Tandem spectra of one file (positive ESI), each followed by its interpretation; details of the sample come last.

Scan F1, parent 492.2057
strong (>30%): 177.0906 [C11H13O2+]
medium (5-30%): 281.1013 [C14H17O6+] 135.0437 [C8H7O2+] 159.0801 [C11H11O+] 131.0852 [C10H11+] 269.1377 [C14H21O5+] 81.0697 [C6H9+] 93.0697 [C7H9+] 211.0958 [C11H15O4+] 178.0940 107.0489 [C7H7O+]
weak (<5%): 225.1115 [C12H17O4+] 85.0282 149.0957 97.0282 209.1169 109.0281 105.0180
Tentative composition C21H34NO12+. Eluted at 3.7 min.

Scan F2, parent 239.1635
strong (>30%): 161.1320 [C12H17+ loss of C2H6O3] 185.1320 [C14H17+ loss of 3 H2O] 221.1530 [C14H21O2+ loss of H2O] 81.0697 [C6H9+ loss of C8H14O3] 203.1425 [C14H19O+ loss of 2 H2O] 198.1120 145.1008 [C11H13+ loss of C3H10O3] 121.1009 119.0852 [C9H11+ loss of C5H12O3] 93.0697 [C7H9+ loss of C7H14O3] 125.0594 [C7H9O2+ loss of C7H14O] 79.0541 [C6H7+ loss of C8H16O3] 143.0699 [C7H11O3+ loss of C7H12] 239.1631 [C14H23O3+ (precursor)]
medium (5-30%): 139.0750 [C8H11O2+ loss of C6H12O] 107.0853 [C8H11+ loss of C6H12O3] 175.1476 [C13H19+ loss of CH2O2 + H2O] 159.1165 [C12H15+ loss of C2H8O3]
Ion formula C14H23O3+; adduct and structure open. Eluted at 3.7 min.

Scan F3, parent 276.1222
strong (>30%): 276.1222 [C15H18NO4+ (precursor)] 179.0697 [C10H11O3+ loss of C5H7NO] 207.1010 [C12H15O3+ loss of C3H3NO] 191.1061 [C12H15O2+ loss of C3H3NO2]
medium (5-30%): 135.0801 [C9H11O+ loss of C6H7NO3] 176.0827 [C11H12O2+•] 163.1113 [C11H15O+ loss of C4H3NO3] 235.0958 [C13H15O4+ loss of C2H3N] 215.1269 217.0853 [C13H13O3+ loss of C2H5NO] 259.1533 133.0644 [C9H9O+ loss of C6H9NO3] 151.0749 [C9H11O2+ loss of C6H7NO2]
weak (<5%): 231.0646 [C13H11O4+ loss of C2H7N] 259.0595 257.0800 107.0853 [C8H11+ loss of C7H7NO4] 180.0731
Ion formula C15H18NO4+; adduct and structure open. Eluted at 3.8 min.

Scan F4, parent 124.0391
strong (>30%): 124.0390 [C6H6NO2+ (precursor)]
medium (5-30%): 96.0442 [C5H6NO+ loss of CO] 81.0697
weak (<5%): 68.0494 [C4H6N+ loss of C2O2] 80.0493 [C5H6N+ loss of CO2] 79.0541 95.0490 67.0542 78.0337 [C5H4N+ loss of CH2O2] 107.0851 95.0853 97.0646 69.0335 [C4H5O+ loss of C2HNO] 106.0284 [C6H4NO+ loss of H2O] 83.0489 53.0388 [C4H5+ loss of C2HNO2] 97.0281 [C5H5O2+ loss of HCN] 82.0729
Ion C6H6NO2+, likely [M+H]+ of C6H5NO2; structure open. Eluted at 3.8 min.
Possible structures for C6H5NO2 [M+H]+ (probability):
- nicotinic acid, O=C(O)c1cccnc1 0.35
- Isonicotinic acid, O=C(O)c1ccncc1 0.07
- not listed 0.58

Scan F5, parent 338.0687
strong (>30%): 207.0647 [C11H11O4+ loss of C4H5NO2S] 338.0684 [C15H16NO6S+ (precursor)]
medium (5-30%): 191.0549 [C7H11O6+ loss of C8H5NS] 132.0111 [C4H6NO2S+] 292.0631 [C14H14NO4S+ loss of CH2O2] 240.9662 208.0680 320.0578 [C15H14NO5S+ loss of H2O]
weak (<5%): 99.0802 [C6H11O+] 86.0056 246.0766 74.0963 136.1118 226.9505 194.1171 175.0496 231.0988 212.9713
C15H16NO6S+ fits the precursor and fragments; [M+H]+ of C15H15NO6S. Structure not assigned. Eluted at 3.9 min.

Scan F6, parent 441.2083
strong (>30%): 441.2073 [C20H34NaO9+ (precursor)]
medium (5-30%): 279.1559 [C14H24NaO4+ loss of C6H10O5] 85.0646 [C5H9O+] 281.1528 [C19H21O2+ loss of CH13NaO7] 113.0594 [C6H9O2+]
weak (<5%): 143.0851 [C11H11+] 263.1423 423.2509 405.2407 261.1452 [C14H22NaO3+ loss of C6H12O6] 67.0542 [C5H7+] 311.1995 280.1592 309.1839 293.1889 189.0905 [C12H13O2+] 95.0489 [C6H7O+] 123.0800 [C8H11O+]
Ion C20H34NaO9+, likely [M+Na]+ of C20H34O9; structure open. Eluted at 3.9 min.

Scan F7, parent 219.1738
strong (>30%): 105.0696 [C8H9+ loss of C7H14O] 175.1112 [C12H15O+ loss of C3H8] 160.0877 133.0644 [C9H9O+ loss of C6H14] 159.1163 [C12H15+ loss of C3H8O]
medium (5-30%): 219.1736 [C15H23O+ (precursor)] 201.1631 [C15H21+ loss of H2O] 165.0541 145.1007 [C11H13+ loss of C4H10O] 125.0957 [C8H13O+ loss of C7H10] 119.0852 [C9H11+ loss of C6H12O] 121.0644 [C8H9O+ loss of C7H14] 201.0903 177.0540 69.0698 [C5H9+ loss of C10H14O] 176.1146 143.0851 109.1009 [C8H13+ loss of C7H10O]
Ion formula C15H23O+; adduct and structure open. Eluted at 3.9 min.

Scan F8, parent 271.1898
strong (>30%): 235.1687 [C15H23O2+ loss of 2 H2O] 135.1165 [C10H15+ loss of C5H12O4] 175.1477 [C13H19+ loss of C2H8O4] 133.1009 [C10H13+ loss of C5H14O4] 253.1792 [C15H25O3+ loss of H2O] 95.0853 [C7H11+ loss of C8H16O4]
medium (5-30%): 121.1009 119.0853 [C9H11+ loss of C6H16O4] 183.1012 [C10H15O3+ loss of C5H12O] 217.1581 109.1010 [C8H13+ loss of C7H14O4] 107.0853 [C8H11+ loss of C7H16O4] 143.0700 [C7H11O3+ loss of C8H16O] 81.0697 [C6H9+ loss of C9H18O4] 157.0857 [C8H13O3+ loss of C7H14O] 173.1320 [C13H17+ loss of C2H10O4] 139.0751 [C8H11O2+ loss of C7H16O2] 99.0802 [C6H11O+ loss of C9H16O3]
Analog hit: 5-hydroxyculmorin | CC1(C)C(O)CCC2(C)C3C(O)CC2(C)C(O)C31 | [M+H-H2O]+ | delta +34.0055 | +H2O2. That gives C15H27O4+. Treat the relationship as a lead only. Eluted at 3.9 min.

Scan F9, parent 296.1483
strong (>30%): 195.1012 [C11H15O3+ loss of C4H7NO2] 251.0908 [C13H15O5+ loss of C2H7N] 237.1115 [C13H17O4+ loss of C2H5NO] 233.0803 [C13H13O4+ loss of C2H9NO] 125.0230 [C6H5O3+ loss of C9H17NO2] 219.1011 [C13H15O3+ loss of C2H7NO2] 205.0854 [C12H13O3+ loss of C3H9NO2] 139.0387 [C7H7O3+ loss of C8H15NO2]
medium (5-30%): 233.1155 95.0853 [C7H11+] 181.0854 [C10H13O3+ loss of C5H9NO2] 81.0697 [C6H9+] 83.0489 [C5H7O+] 107.0853 [C8H11+ loss of C7H11NO5] 191.1063 [C12H15O2+ loss of C3H7NO3] 93.0697 [C7H9+] 119.0852 [C9H11+ loss of C6H11NO5] 109.0646 [C7H9O+ loss of C8H13NO4]
Ion formula C15H22NO5+; adduct and structure open. Eluted at 4.0 min.

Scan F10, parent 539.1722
strong (>30%): 335.1090 [C15H20NaO7+] 231.0986 [C12H16NaO3+]
medium (5-30%): 291.1195 [C14H20NaO5+] 336.1124 249.1092 [C12H18NaO4+] 126.9999 [C3H4NaO4+] 539.1700 [C23H32NaO13+ (precursor)]
weak (<5%): 232.1021 292.1229 287.0887 499.2603
Ion C23H32NaO13+, likely [M+Na]+ of C23H32O13; structure open. Eluted at 4.1 min.

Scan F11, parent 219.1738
strong (>30%): 201.1632 [C15H21+ loss of H2O] 219.1736 [C15H23O+ (precursor)] 177.0904 159.1163 [C12H15+ loss of C3H8O] 177.1632 [C13H21+ loss of C2H2O]
medium (5-30%): 191.1060 145.1008 [C11H13+ loss of C4H10O] 175.1476 [C13H19+ loss of C2H4O] 159.0800 131.0852 [C10H11+ loss of C5H12O] 119.0852 [C9H11+ loss of C6H12O] 149.0956 [C10H13O+ loss of C5H10] 105.0696 [C8H9+ loss of C7H14O] 173.1320 [C13H17+ loss of C2H6O] 133.1008 [C10H13+ loss of C5H10O] 107.0852 [C8H11+ loss of C7H12O] 121.1008 204.0774
Ion formula C15H23O+; adduct and structure open. Eluted at 4.2 min.

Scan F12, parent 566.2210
strong (>30%): 272.1274 [C16H18NO3+] 404.1690 [C21H26NO7+ loss of C6H10O5] 321.0635
medium (5-30%): 339.0739 254.1168 [C16H16NO2+] 216.0650 [C12H10NO3+] 386.1584 [C21H24NO6+ loss of C6H12O6] 303.0558 [C8H15O12+] 405.1721 344.0794 273.1307 198.0546 [C12H8NO2+] 226.1220 [C15H16NO+] 123.0801 [C8H11O+] 97.0282 [C5H5O2+] 290.1381 [C16H20NO4+] 115.0387 [C5H7O3+] 244.1327 [C15H18NO2+]
Ion formula C27H36NO12+; adduct and structure open. Eluted at 4.3 min.

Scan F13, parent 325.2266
strong (>30%): 86.0962 [C5H12N+] 91.0540 [C7H7+] 203.1062 325.2268 [C21H29N2O+ (precursor)] 233.1643 [C14H21N2O+ loss of C7H8] 321.0636
medium (5-30%): 139.0387 84.0806 [C5H10N+] 284.0799 83.0489 [C5H7O+] 204.1095 219.1010 265.1061 255.1698 247.0957 267.1334 220.1046
weak (<5%): 283.1647
Ion formula C21H29N2O+; adduct and structure open. Eluted at 4.3 min.

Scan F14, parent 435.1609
strong (>30%): 435.1610 [C20H28NaO9+ (precursor)] 203.0520 [C6H12NaO6+]
medium (5-30%): 233.1166 [C14H17O3+] 255.0984 [C14H16NaO3+ loss of C6H12O6]
weak (<5%): 173.0957 [C12H13O+] 257.1141 [C14H18NaO3+ loss of C6H10O6] 273.1091 [C14H18NaO4+ loss of C6H10O5] 133.0645 [C9H9O+] 215.1059 [C14H15O2+] 201.0365 [C6H10NaO6+] 93.0696 [C7H9+] 85.0282 [C4H5O2+] 204.0557 153.0543 [C8H9O3+] 187.1114 256.1027 133.1008 234.1198
Ion C20H28NaO9+, likely [M+Na]+ of C20H28O9; structure open. Eluted at 4.3 min.

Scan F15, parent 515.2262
strong (>30%): 251.1271 [C14H19O4+] 203.1062 [C13H15O2+] 139.0387 [C7H7O3+]
medium (5-30%): 265.1064 [C14H17O5+] 233.1166 [C14H17O3+] 247.0957 [C14H15O4+] 252.1304 205.1218 [C13H17O2+] 83.0489 [C5H7O+] 139.0749 [C8H11O2+] 144.0931
weak (<5%): 215.1270 [C11H19O4+] 204.1094 168.0777 145.1010 167.0699 173.0955 177.0905
Ion formula C28H35O9+; adduct and structure open. Eluted at 4.3 min.

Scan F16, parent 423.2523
strong (>30%): 281.1530 [C19H21O2+ loss of C8H14O2] 85.0646 [C5H9O+] 113.0594 [C6H9O2+] 405.2396 203.0522
medium (5-30%): 263.1426 [C19H19O+ loss of C8H16O3] 143.0853 [C11H11+] 67.0542 [C5H7+] 311.2001 [C21H27O2+ loss of C6H8O2] 95.0854 [C7H11+] 81.0697 [C6H9+] 123.0802 [C8H11O+] 189.0906 [C12H13O2+] 187.0748 [C12H11O2+] 107.0854 [C8H11+] 109.1010 [C8H13+] 293.1890 [C21H25O+ loss of C6H10O3] 309.1846 [C21H25O2+ loss of C6H10O2]
Precursor ion composition C27H35O4+; no structure assigned. Eluted at 4.5 min.

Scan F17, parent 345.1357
strong (>30%): 121.1009 155.0334 [C7H7O4+ loss of C9H18O2S] 217.1218 [C14H17O2+ loss of C2H8O4S] 109.0282 [C6H5O2+] 235.1324 [C14H19O3+ loss of C2H6O3S] 253.1429 [C14H21O4+ loss of C2H4O2S]
medium (5-30%): 189.1269 [C13H17O+ loss of C3H8O5S] 163.1113 [C11H15O+ loss of C5H10O5S] 171.1163 [C13H15+ loss of C3H10O6S] 93.0696 [C7H9+] 199.1113 [C14H15O+ loss of C2H10O5S] 181.1218 [C11H17O2+ loss of C5H8O4S] 81.0697 [C6H9+] 119.0853 [C9H11+] 135.1165 [C10H15+] 145.1008 [C11H13+] 125.0958 [C8H13O+] 133.1008 [C10H13+]
Tentative composition C16H25O6S+. This ion alone may not settle the call. Eluted at 4.5 min.

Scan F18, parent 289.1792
strong (>30%): 271.1687 [C18H23O2+ loss of H2O] 119.0853 [C9H11+ loss of C9H14O3] 175.1477 95.0853 [C7H11+ loss of C11H14O3] 133.1009 [C10H13+ loss of C8H12O3] 189.0906 [C12H13O2+ loss of C6H12O] 225.1632 [C17H21+ loss of CH2O2 + H2O] 93.0697 [C7H9+ loss of C11H16O3] 107.0853 [C8H11+ loss of C10H14O3]
medium (5-30%): 173.1321 [C13H17+ loss of C5H8O3] 81.0697 [C6H9+] 105.0697 [C8H9+ loss of C10H16O3] 109.0281 145.1008 [C11H13+ loss of C7H12O3] 183.1164 [C14H15+ loss of C4H10O3] 147.1164 [C11H15+ loss of C7H10O3] 253.1583 [C18H21O+ loss of 2 H2O] 161.0957 [C11H13O+ loss of C7H12O2]
Level 3: related to the [M+H-H2O]+ ion of 12,15-dihydroxy-7-methyl-8-oxabicyclo[11.3.0]hexadeca-2,10-dien-9-one, CC1CCCC=CC2CC(O)CC2C(O)C=CC(=O)O1, with +C2H2 (+26.0157 Da). That gives C18H25O3+. Treat the relationship as a lead only. Eluted at 4.6 min.

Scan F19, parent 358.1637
strong (>30%): 358.1637 [C20H24NO5+ (precursor)] 314.1741 [C19H24NO3+ loss of CO2] 95.0853 [C7H11+] 190.0857 [C11H12NO2+ loss of C9H12O3] 340.1532 [C20H22NO4+ loss of H2O] 296.1635 [C19H22NO2+ loss of CH2O3]
medium (5-30%): 216.0652 [C12H10NO3+ loss of C8H14O2] 218.0805 [C12H12NO3+ loss of C8H12O2] 216.1007 [C13H14NO2+ loss of C7H10O3] 123.0801 [C8H11O+] 67.0542 [C5H7+] 83.0489 [C5H7O+] 315.1772 93.0697 [C7H9+] 81.0697 [C6H9+] 240.1012 [C15H14NO2+ loss of C5H10O3] 176.0701 [C10H10NO2+ loss of C10H14O3] 177.1269 [C12H17O+ loss of C8H7NO4]
Ion formula C20H24NO5+; adduct and structure open. Eluted at 4.7 min.

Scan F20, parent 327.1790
strong (>30%): 125.0957 [C8H13O+] 327.1784 [C17H27O6+ (precursor)] 309.1682 [C17H25O5+ loss of H2O] 97.1009 [C7H13+] 137.0594 [C8H9O2+ loss of C9H18O4] 81.0697 [C6H9+] 245.1530 [C16H21O2+ loss of CH6O4] 199.1476 [C15H19+ loss of C2H8O6] 121.1008 263.1633 [C16H23O3+ loss of CH2O2 + H2O] 291.1569 95.0853 [C7H11+] 165.0542 [C9H9O3+ loss of C8H18O3] 83.0489 [C5H7O+] 273.1465 227.1424 [C16H19O+ loss of CH8O5] 93.0696 [C7H9+] 121.0645 [C8H9O+]
Ion formula C17H27O6+; adduct and structure open. Eluted at 4.8 min.

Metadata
Organism or sample type: Alternaria
MS platform: Q Exactive
Method: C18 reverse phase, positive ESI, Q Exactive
Material: fungal culture extract
Time: 3 weeks
Extract: ethyl acetate
Project: Chemical and Genetic Fungal Diversity
Keywords: LCMS, ALTERNARIA
Repository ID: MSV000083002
